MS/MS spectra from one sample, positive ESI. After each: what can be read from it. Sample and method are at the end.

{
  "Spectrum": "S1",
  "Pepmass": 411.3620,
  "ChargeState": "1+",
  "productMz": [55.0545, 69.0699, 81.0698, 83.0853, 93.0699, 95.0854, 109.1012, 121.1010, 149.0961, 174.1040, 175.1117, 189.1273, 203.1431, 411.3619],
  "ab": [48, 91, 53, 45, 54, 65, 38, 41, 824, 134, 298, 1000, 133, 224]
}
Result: Composition C29H47O+; not identified further. Observed at 7.5 min.
Fragment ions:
55.0545 = C4H7+
69.0699 = C5H9+
81.0698 = C6H9+
83.0853 = C6H11+
93.0699 = C7H9+
95.0854 = C7H11+
121.1010 = C9H13+
149.0961 = C10H13O+
174.1040 = C12H14O+•
175.1117 = C12H15O+
189.1273 = C13H17O+
203.1431 = C14H19O+
411.3619 = C29H47O+ precursor

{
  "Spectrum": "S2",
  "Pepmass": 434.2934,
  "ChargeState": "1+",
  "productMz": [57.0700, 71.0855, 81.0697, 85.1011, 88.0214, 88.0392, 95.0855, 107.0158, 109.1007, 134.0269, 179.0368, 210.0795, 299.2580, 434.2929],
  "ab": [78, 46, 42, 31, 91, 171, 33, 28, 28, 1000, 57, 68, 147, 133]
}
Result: Ion C22H44NO5S+, likely [M+H]+ of C22H43NO5S; structure open. Observed at 7.5 min.
Fragment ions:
57.0700 = C4H9+
71.0855 = C5H11+
81.0697 = C6H9+
88.0214 = C3H6NS+
88.0392 = C3H6NO2+
134.0269 = C4H8NO2S+
179.0368 = C6H11O4S+
210.0795 = C7H16NO4S+
299.2580 = C18H35O3+
434.2929 = C22H44NO5S+ precursor

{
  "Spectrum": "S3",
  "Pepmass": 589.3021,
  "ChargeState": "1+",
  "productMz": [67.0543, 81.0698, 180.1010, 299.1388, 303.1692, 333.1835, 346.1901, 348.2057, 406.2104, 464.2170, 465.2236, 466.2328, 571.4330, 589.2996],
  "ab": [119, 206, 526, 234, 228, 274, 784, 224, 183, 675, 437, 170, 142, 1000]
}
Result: Ion C33H41N4O6+, likely [M+H]+ of C33H40N4O6; structure open. Observed at 7.5 min.
Chance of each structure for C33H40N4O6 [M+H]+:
CC=C1C(=Cc2[nH]c(C=C3N=C(CC4NC(=O)C(CC)=C4C)C(C)=C3CCC(=O)O)c(CCC(=O)O)c2C)NC(=O)C1C (in silico) (14%)
other (86%)
Fragment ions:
67.0543 = C5H7+
81.0698 = C6H9+
180.1010 = C10H14NO2+
299.1388 = C17H19N2O3+
303.1692 = C17H23N2O3+
346.1901 = C22H24N3O+
348.2057 = C22H26N3O+
464.2170 = C26H30N3O5+
465.2236 = C26H31N3O5+•
466.2328 = C26H32N3O5+
589.2996 = C33H41N4O6+ precursor

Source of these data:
Species: Mus musculus
Acquired on: Q Exactive
Study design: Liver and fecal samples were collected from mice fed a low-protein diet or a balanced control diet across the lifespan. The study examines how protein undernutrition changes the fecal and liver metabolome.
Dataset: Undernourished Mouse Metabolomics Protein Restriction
